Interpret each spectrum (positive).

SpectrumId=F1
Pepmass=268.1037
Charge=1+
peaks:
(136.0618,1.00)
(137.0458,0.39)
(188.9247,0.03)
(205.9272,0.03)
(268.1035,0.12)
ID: Adenosine, Nc1ncnc2c1ncn2C1OC(CO)C(O)C1O; C10H13N5O4, [M+H]+. No standard was run. (p = 0.91). Observed at 1.2 min. Collision energy 40.
Candidates for C10H13N5O4 [M+H]+, with the chance of each: Adenosine, Nc1ncnc2c1ncn2C1OC(CO)C(O)C1O 0.91; none of these 0.09
Fragment ions: 136.0618 C5H6N5+ protonated adenine; 137.0458 C5H5N4O+; 268.1035 C10H14N5O4+ precursor

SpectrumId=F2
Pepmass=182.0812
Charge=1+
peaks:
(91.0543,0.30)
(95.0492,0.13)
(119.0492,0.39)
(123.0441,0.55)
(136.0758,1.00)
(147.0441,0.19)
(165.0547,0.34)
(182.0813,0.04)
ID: [M+H]+, C9H11NO3, NC(Cc1ccc(O)cc1)C(=O)O, Tyrosine [level 2]. Observed at 1.2 min. Collision energy 40.
Fragment ions: 91.0543 C7H7+; 95.0492 C6H7O+; 119.0492 C8H7O+; 123.0441 C7H7O2+; 136.0758 C8H10NO+; 147.0441 C9H7O2+; 165.0547 C9H9O3+; 182.0813 C9H12NO3+ precursor

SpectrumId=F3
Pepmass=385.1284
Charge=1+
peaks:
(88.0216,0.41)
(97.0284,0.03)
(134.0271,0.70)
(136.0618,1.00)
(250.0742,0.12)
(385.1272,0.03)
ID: S-adenosylhomocysteine, Nc1ncnc2c1ncn2C1OC(CSCCC(N)C(=O)O)C(O)C1O; C14H20N6O5S, [M+H]+. No standard was run. (p = 0.91). Observed at 1.2 min. Collision energy 40.
Candidates for C14H20N6O5S [M+H]+, with the chance of each: S-adenosylhomocysteine, Nc1ncnc2c1ncn2C1OC(CSCCC(N)C(=O)O)C(O)C1O 0.91; none of these 0.09
Fragment ions: 88.0216 C3H6NS+; 134.0271 C4H8NO2S+ (*SCCC(N)C(=O)O); 136.0618 C5H6N5+ protonated adenine; 250.0742 C9H16NO5S+ (*C1OC(CSCCC(N)C(=O)O)C(O)C1O); 385.1272 C14H21N6O5S+ precursor

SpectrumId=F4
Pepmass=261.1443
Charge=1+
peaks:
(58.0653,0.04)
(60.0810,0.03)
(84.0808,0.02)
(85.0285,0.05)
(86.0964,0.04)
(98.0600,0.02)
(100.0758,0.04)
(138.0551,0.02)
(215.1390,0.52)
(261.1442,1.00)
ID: Ion C11H21N2O5+, likely [M+H]+ of C11H20N2O5; structure open. (p = 0.72). Observed at 1.3 min. Collision energy 40.
Fragment ions: 58.0653 C3H8N+; 60.0810 C3H10N+; 85.0285 C4H5O2+; 86.0964 C5H12N+; 100.0758 C5H10NO+; 215.1390 C10H19N2O3+; 261.1442 C11H21N2O5+ precursor

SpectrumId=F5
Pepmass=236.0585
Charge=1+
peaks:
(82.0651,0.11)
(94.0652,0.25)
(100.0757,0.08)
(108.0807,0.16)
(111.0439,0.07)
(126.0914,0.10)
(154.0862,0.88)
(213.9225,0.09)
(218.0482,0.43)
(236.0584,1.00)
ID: The ion is C8H14NO5S+. (p = 0.95). Observed at 1.5 min. Collision energy 40.
Candidates for C8H13NO5S [M+H]+, with the chance of each: CC1C(=O)N(CCS(=O)(=O)O)C(=O)C1C 0.04; 4-(2,5-dioxopyrrolidin-3-yl)butane-1-sulfonic acid, O=C1CC(CCCCS(=O)(=O)O)C(=O)N1 0.04; O=C1CCCCC(=O)N1CCS(=O)(=O)O (in silico) 0.03; none of these 0.89
Fragment ions: 82.0651 C5H8N+; 94.0652 C6H8N+; 100.0757 C5H10NO+; 108.0807 C7H10N+; 111.0439 C6H7O2+; 126.0914 C7H12NO+; 154.0862 C8H12NO2+; 218.0482 C8H12NO4S+; 236.0584 C8H14NO5S+ precursor

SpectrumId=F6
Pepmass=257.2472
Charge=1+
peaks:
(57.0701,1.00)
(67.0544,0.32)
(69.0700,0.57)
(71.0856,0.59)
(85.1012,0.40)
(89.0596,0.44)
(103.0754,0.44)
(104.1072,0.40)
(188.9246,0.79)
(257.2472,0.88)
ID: The ion is C16H33O2+. (p = 0.99). Observed at 1.5 min. Collision energy 40.
Candidates for C16H32O2 [M+H]+, with the chance of each: Methyl pentadecanoate, CCCCCCCCCCCCCCC(=O)OC 0.14; Palmitic acid, CCCCCCCCCCCCCCCC(=O)O 0.06; none of these 0.80
Fragment ions: 57.0701 C4H9+; 67.0544 C5H7+; 69.0700 C5H9+; 71.0856 C5H11+; 85.1012 C6H13+; 103.0754 C5H11O2+; 257.2472 C16H33O2+ precursor

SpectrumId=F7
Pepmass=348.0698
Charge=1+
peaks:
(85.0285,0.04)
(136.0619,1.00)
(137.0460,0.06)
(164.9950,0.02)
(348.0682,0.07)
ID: [M+H]+, C10H14N5O7P, Nc1ncnc2c1ncn2C1OC(COP(=O)(O)O)C(O)C1O, adenosine 5'-monophosphate [level 2] The spectrum does not separate it from 3'-AMP (Nc1ncnc2c1ncn2C1OC(CO)C(OP(=O)(O)O)C1O). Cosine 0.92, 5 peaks. Observed at 1.7 min. Collision energy 40.
Fragment ions: 136.0619 C5H6N5+; 137.0460 C5H5N4O+; 348.0682 C10H15N5O7P+ precursor

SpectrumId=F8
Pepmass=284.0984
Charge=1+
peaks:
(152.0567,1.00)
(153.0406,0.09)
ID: Ion C10H14N5O5+, likely [M+H]+ of C10H13N5O5; structure open. Class: Purine nucleosides. (p = 1.00). Observed at 1.9 min. Collision energy 40.
Candidates for C10H13N5O5 [M+H]+, with the chance of each: Guanosine, Nc1nc2c(ncn2C2OC(CO)C(O)C2O)c(=O)[nH]1 0.43; none of these 0.57
Fragment ions: 152.0567 C5H6N5O+; 153.0406 C5H5N4O2+

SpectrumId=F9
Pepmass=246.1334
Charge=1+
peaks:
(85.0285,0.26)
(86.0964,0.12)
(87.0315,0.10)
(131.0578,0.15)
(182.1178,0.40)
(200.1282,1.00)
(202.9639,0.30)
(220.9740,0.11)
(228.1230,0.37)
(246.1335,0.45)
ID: The ion is C11H20NO5+. (p = 1.00). Observed at 2.1 min. Collision energy 40.
Fragment ions: 85.0285 C4H5O2+; 86.0964 C5H12N+; 182.1178 C10H16NO2+; 200.1282 C10H18NO3+; 228.1230 C11H18NO4+; 246.1335 C11H20NO5+ precursor

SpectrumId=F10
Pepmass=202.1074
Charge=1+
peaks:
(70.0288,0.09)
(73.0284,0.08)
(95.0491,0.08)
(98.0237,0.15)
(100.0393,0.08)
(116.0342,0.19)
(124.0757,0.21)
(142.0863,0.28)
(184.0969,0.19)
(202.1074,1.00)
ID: The ion is C9H16NO4+. Class: Organooxygen compounds. (p = 1.00). Observed at 2.2 min. Collision energy 40.
Fragment ions: 70.0288 C3H4NO+; 73.0284 C3H5O2+; 95.0491 C6H7O+; 98.0237 C4H4NO2+; 100.0393 C4H6NO2+; 116.0342 C4H6NO3+; 124.0757 C7H10NO+; 142.0863 C7H12NO2+; 184.0969 C9H14NO3+; 202.1074 C9H16NO4+ precursor

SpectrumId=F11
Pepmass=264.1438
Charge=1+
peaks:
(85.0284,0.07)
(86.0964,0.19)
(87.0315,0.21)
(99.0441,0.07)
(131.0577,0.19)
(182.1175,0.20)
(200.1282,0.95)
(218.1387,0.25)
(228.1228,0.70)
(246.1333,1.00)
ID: Level 3: related to the [M+H]+ ion of a known compound, CC(C)CC(NC(C=O)C(O)C(O)C(O)CO)C(=O)O, with -CH2O (-30.0106 Da). 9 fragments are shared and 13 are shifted. Ion C11H22NO6+, neutral C11H21NO6. The scaffold is a hypothesis. Observed at 2.3 min. Collision energy 40.
Fragment ions: 85.0284 C4H5O2+; 86.0964 C5H12N+; 99.0441 C5H7O2+; 182.1175 C10H16NO2+; 200.1282 C10H18NO3+; 218.1387 C10H20NO4+; 228.1228 C11H18NO4+; 246.1333 C11H20NO5+

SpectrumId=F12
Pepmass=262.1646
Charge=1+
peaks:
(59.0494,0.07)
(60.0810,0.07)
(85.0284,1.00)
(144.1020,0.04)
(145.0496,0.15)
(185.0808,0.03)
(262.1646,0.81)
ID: [M+H]+ of CAR 5:0;O, C12H23NO5 (rule-based lipid annotation). Observed at 2.3 min. Collision energy 40.
Fragment ions: 59.0494 C3H7O+; 60.0810 C3H10N+; 85.0284 C4H5O2+; 145.0496 C6H9O4+; 262.1646 C12H24NO5+ precursor

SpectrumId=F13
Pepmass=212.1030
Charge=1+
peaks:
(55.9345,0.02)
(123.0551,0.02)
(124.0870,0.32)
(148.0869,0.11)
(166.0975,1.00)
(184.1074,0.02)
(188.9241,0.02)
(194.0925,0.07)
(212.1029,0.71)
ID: Ion C9H14N3O3+, likely [M+H]+ of C9H13N3O3; structure open. (p = 0.98). Observed at 2.4 min. Collision energy 40.
Candidates for C9H13N3O3 [M+H]+, with the chance of each: N-Acetyl-1-methyl-histidine, CC(=O)NC(Cc1cn(C)cn1)C(=O)O 0.24; N-Acetyl-3-methylhistidine, CC(=O)NC(Cc1cncn1C)C(=O)O 0.05; none of these 0.71
Fragment ions: 124.0870 C6H10N3+; 148.0869 C8H10N3+; 166.0975 C8H12N3O+; 194.0925 C9H12N3O2+; 212.1029 C9H14N3O3+ precursor

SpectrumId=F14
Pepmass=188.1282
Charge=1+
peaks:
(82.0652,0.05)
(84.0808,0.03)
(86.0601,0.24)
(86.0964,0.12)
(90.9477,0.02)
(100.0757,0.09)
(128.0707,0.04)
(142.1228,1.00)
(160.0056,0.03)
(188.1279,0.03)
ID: Ion C9H18NO3+, likely [M+H]+ of C9H17NO3; structure open. (p = 0.92). Observed at 2.4 min. Collision energy 40.
Candidates for C9H17NO3 [M+H]+, with the chance of each: 4-methyl-2-(propanoylamino)pentanoic acid, CCC(=O)NC(CC(C)C)C(=O)O 0.05; 4-methyl-2-(2-oxopropylamino)pentanoic acid, CC(=O)CNC(CC(C)C)C(=O)O 0.05; 3-methyl-2-(propanoylamino)pentanoic acid, CCC(=O)NC(C(=O)O)C(C)CC (in silico) 0.04; none of these 0.86
Fragment ions: 82.0652 C5H8N+; 86.0601 C4H8NO+; 86.0964 C5H12N+; 100.0757 C5H10NO+; 128.0707 C6H10NO2+; 142.1228 C8H16NO+; 188.1279 C9H18NO3+ precursor

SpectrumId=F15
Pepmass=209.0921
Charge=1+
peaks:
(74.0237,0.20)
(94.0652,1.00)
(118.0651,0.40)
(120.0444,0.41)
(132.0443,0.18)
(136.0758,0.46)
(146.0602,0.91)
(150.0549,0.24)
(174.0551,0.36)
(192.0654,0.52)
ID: Kynurenine, C10H12N2O3, [M+H]+, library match (level 2). SMILES Nc1ccccc1C(=O)CC(N)C(=O)O. Observed at 2.5 min. Collision energy 40.
Fragment ions: 74.0237 C2H4NO2+; 94.0652 C6H8N+ (*c1ccccc1N); 118.0651 C8H8N+; 120.0444 C7H6NO+ (*C(=O)c1ccccc1N); 132.0443 C8H6NO+; 136.0758 C8H10NO+ (*CC(=O)c1ccccc1N); 146.0602 C9H8NO+; 150.0549 C8H8NO2+; 174.0551 C10H8NO2+; 192.0654 C10H10NO3+

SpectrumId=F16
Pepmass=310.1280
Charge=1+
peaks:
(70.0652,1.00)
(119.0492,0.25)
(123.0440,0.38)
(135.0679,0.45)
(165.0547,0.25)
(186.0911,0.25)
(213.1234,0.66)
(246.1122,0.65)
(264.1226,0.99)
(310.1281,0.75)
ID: Ion C15H20NO6+, likely [M+H]+ of C15H19NO6; structure open. (p = 0.93). Observed at 2.5 min. Collision energy 40.
Fragment ions: 70.0652 C4H8N+; 119.0492 C8H7O+; 123.0440 C7H7O2+; 135.0679 C8H9NO+•; 165.0547 C9H9O3+; 186.0911 C12H12NO+; 246.1122 C14H16NO3+; 264.1226 C14H18NO4+; 310.1281 C15H20NO6+ precursor

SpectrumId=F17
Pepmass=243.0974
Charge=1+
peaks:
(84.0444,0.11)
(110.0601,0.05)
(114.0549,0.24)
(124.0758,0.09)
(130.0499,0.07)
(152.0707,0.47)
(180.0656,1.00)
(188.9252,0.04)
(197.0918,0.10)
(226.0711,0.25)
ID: Ion C10H15N2O5+, likely [M+H]+ of C10H14N2O5; structure open. (p = 0.93). Observed at 2.6 min. Collision energy 40.
Candidates for C10H14N2O5 [M+H]+, with the chance of each: 5-amino-2-(2,6-dioxopiperidin-1-yl)-5-oxopentanoic acid, NC(=O)CCC(C(=O)O)N1C(=O)CCCC1=O 0.23; CC1CC(=O)N(C(CCC(N)=O)C(=O)O)C1=O 0.08; none of these 0.69
Fragment ions: 84.0444 C4H6NO+; 110.0601 C6H8NO+; 114.0549 C5H8NO2+; 124.0758 C7H10NO+; 130.0499 C5H8NO3+; 152.0707 C8H10NO2+; 180.0656 C9H10NO3+; 197.0918 C9H13N2O3+; 226.0711 C10H12NO5+

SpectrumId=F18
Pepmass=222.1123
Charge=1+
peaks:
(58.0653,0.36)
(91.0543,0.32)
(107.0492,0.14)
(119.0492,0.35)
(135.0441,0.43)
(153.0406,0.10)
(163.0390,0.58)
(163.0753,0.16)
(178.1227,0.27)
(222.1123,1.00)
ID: The ion is C12H16NO3+. (p = 1.00). Observed at 2.6 min. Collision energy 40.
Fragment ions: 58.0653 C3H8N+; 91.0543 C7H7+; 107.0492 C7H7O+; 119.0492 C8H7O+; 135.0441 C8H7O2+; 163.0390 C9H7O3+; 163.0753 C10H11O2+; 178.1227 C11H16NO+; 222.1123 C12H16NO3+ precursor

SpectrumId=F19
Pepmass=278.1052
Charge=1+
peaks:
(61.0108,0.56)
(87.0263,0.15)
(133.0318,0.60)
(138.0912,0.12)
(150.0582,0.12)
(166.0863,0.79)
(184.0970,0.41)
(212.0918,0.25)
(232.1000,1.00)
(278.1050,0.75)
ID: Ion C11H20NO5S+, likely [M+H]+ of C11H19NO5S; structure open. (p = 0.95). Observed at 2.7 min. Collision energy 40.
Fragment ions: 61.0108 C2H5S+; 87.0263 C4H7S+; 133.0318 C5H9O2S+; 138.0912 C8H12NO+; 150.0582 C5H12NO2S+; 166.0863 C9H12NO2+; 184.0970 C9H14NO3+; 212.0918 C10H14NO4+; 232.1000 C10H18NO3S+; 278.1050 C11H20NO5S+ precursor

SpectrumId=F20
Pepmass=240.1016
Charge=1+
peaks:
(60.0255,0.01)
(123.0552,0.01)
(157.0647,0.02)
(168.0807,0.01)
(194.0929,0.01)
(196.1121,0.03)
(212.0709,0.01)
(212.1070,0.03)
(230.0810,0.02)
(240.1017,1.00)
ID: The ion is C15H14NO2+. (p = 0.99). Observed at 2.7 min. Collision energy 40.
Fragment ions: 157.0647 C11H9O+; 168.0807 C12H10N+; 196.1121 C14H14N+; 212.0709 C13H10NO2+; 212.1070 C14H14NO+; 240.1017 C15H14NO2+ precursor

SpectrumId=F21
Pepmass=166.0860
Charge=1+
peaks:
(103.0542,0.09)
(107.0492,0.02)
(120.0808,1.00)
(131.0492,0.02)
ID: [M+H]+, C9H11NO2, NC(Cc1ccccc1)C(=O)O, Phenylalanine [level 2] May be an in-source fragment of F19. Observed at 2.7 min. Collision energy 40.
Fragment ions: 103.0542 C8H7+; 107.0492 C7H7O+; 120.0808 C8H10N+; 131.0492 C9H7O+

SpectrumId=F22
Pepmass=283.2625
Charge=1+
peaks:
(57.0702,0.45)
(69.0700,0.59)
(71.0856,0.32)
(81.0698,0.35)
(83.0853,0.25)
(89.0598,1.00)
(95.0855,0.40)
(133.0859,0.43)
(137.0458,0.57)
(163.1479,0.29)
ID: The ion is C18H35O2+. (p = 0.97). Observed at 2.7 min. Collision energy 40.
Fragment ions: 57.0702 C4H9+; 69.0700 C5H9+; 71.0856 C5H11+; 81.0698 C6H9+; 83.0853 C6H11+; 95.0855 C7H11+

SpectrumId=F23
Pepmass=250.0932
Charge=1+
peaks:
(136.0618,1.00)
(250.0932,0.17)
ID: The ion is C10H12N5O3+. (p = 1.00). Observed at 2.8 min. Collision energy 40.
Candidates, with the chance of each: Adenosine, Nc1ncnc2c1ncn2C1OC(CO)C(O)C1O as [M+H-H2O]+ 0.30; Nc1ncnc2c1ncn2C1OC(CO)=CC1O as [M+H]+ 0.07; 5-(6-aminopurin-9-yl)-3-hydroxyoxolane-2-carbaldehyde, Nc1ncnc2c1ncn2C1CC(O)C(C=O)O1 as [M+H]+ 0.05; none of these 0.58
Fragment ions: 136.0618 C5H6N5+; 250.0932 C10H12N5O3+ precursor

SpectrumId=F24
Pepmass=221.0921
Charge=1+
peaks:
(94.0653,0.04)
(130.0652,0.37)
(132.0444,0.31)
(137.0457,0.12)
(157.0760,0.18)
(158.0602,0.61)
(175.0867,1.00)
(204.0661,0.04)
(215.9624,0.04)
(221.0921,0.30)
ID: Ion C11H13N2O3+, likely [M+H]+ of C11H12N2O3; structure open. (p = 0.96). Observed at 2.8 min. Collision energy 40.
Candidates for C11H12N2O3 [M+H]+, with the chance of each: Oxindolylalanine, NC(CC1C(=O)Nc2ccccc21)C(=O)O 0.50; O=C(O)C1CC2c3ccccc3NOC2N1 0.04; 2-(3-amino-2-oxo-3,4-dihydro-1H-quinolin-4-yl)acetic acid, NC1C(=O)Nc2ccccc2C1CC(=O)O 0.04; O=C(O)C1CC2(O)c3ccccc3NC2N1 0.03; none of these 0.39
Fragment ions: 94.0653 C6H8N+; 130.0652 C9H8N+; 132.0444 C8H6NO+; 157.0760 C10H9N2+; 158.0602 C10H8NO+; 175.0867 C10H11N2O+; 204.0661 C11H10NO3+; 221.0921 C11H13N2O3+ precursor

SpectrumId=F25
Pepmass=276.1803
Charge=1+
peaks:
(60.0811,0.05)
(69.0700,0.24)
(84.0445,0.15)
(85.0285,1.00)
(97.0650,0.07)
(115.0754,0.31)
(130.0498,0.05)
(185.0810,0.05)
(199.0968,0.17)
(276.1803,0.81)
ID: Lipid: CAR 6:0;O (C13H25NO5, [M+H]+). Observed at 2.8 min. Collision energy 40.
Fragment ions: 60.0811 C3H10N+; 69.0700 C5H9+; 84.0445 C4H6NO+; 85.0285 C4H5O2+; 97.0650 C6H9O+; 115.0754 C6H11O2+; 130.0498 C5H8NO3+; 199.0968 C10H15O4+; 276.1803 C13H26NO5+ precursor

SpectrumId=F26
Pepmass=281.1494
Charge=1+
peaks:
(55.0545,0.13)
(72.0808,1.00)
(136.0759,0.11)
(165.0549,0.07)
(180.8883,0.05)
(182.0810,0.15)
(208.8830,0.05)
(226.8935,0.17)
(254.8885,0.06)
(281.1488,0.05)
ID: Level 3: C14H20N2O4 | [M+H]+ | Val-Tyr or isomer | C(=O)(O)C(Cc1ccc(O)cc1)NC(=O)C(N)C(C)C. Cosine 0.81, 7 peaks. Observed at 2.9 min. Collision energy 40.
Fragment ions: 55.0545 C4H7+; 72.0808 C4H10N+; 136.0759 C8H10NO+; 165.0549 C9H9O3+; 182.0810 C9H12NO3+; 281.1488 C14H21N2O4+ precursor

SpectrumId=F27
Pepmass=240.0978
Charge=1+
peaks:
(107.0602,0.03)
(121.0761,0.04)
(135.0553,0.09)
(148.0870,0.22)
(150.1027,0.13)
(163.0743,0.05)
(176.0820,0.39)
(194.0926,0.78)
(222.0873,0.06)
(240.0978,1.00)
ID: Ion C10H14N3O4+, likely [M+H]+ of C10H13N3O4; structure open. (p = 0.93). Observed at 2.9 min. Collision energy 40.
Fragment ions: 121.0761 C7H9N2+; 135.0553 C7H7N2O+; 148.0870 C8H10N3+; 150.1027 C8H12N3+; 176.0820 C9H10N3O+; 194.0926 C9H12N3O2+; 222.0873 C10H12N3O3+; 240.0978 C10H14N3O4+ precursor

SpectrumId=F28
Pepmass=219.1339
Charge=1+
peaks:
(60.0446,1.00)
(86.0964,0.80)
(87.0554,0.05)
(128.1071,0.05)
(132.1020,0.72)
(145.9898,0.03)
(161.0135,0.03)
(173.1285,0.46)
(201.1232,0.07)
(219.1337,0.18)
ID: [M+H]+ of Serylleucine (C9H18N2O4); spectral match. O=C(O)C(CC(C)C)NC(=O)C(N)CO Isomers are not excluded. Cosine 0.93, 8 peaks. Observed at 2.9 min. Collision energy 40.
Fragment ions: 60.0446 C2H6NO+; 86.0964 C5H12N+; 87.0554 C3H7N2O+; 128.1071 C7H14NO+; 132.1020 C6H14NO2+; 173.1285 C8H17N2O2+; 201.1232 C9H17N2O3+; 219.1337 C9H19N2O4+ precursor

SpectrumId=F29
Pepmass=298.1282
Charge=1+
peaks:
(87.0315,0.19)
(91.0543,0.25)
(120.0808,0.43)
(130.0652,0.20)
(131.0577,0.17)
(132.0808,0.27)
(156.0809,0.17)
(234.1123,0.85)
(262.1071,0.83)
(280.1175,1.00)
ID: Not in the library, but it fragments like a known compound (O=CC(NC(Cc1ccccc1)C(=O)O)C(O)C(O)C(O)CO) offset by -30.0106 = -CH2O. 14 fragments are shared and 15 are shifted. Formula C14H19NO6, [M+H]+. The formula is firmer than the structure. Observed at 2.9 min. Collision energy 40.
Fragment ions: 91.0543 C7H7+; 120.0808 C8H10N+; 130.0652 C9H8N+; 132.0808 C9H10N+; 156.0809 C11H10N+; 234.1123 C13H16NO3+; 262.1071 C14H16NO4+; 280.1175 C14H18NO5+

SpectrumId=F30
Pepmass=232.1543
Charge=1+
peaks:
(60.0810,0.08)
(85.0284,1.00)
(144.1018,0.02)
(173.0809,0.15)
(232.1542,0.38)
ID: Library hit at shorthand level: CAR 4:0 | C11H22NO4 | [M]+. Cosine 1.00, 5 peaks. Observed at 3.0 min. Collision energy 40.
Fragment ions: 60.0810 C3H10N+; 85.0284 C4H5O2+; 144.1018 C7H14NO2+; 173.0809 C8H13O4+; 232.1542 C11H22NO4+ precursor

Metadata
Organism: Homo sapiens
Acquired on: Thermo Q Exactive HF-X Orbitrap
Sample: method: reversed phase C18, positive mode; material: monocytes (cultured cells); treatment: beta-glucan; chromatography: Reversed phase; ACQUITY UPLC BEH C18 (100 x 2.1mm,1.7um)
Study: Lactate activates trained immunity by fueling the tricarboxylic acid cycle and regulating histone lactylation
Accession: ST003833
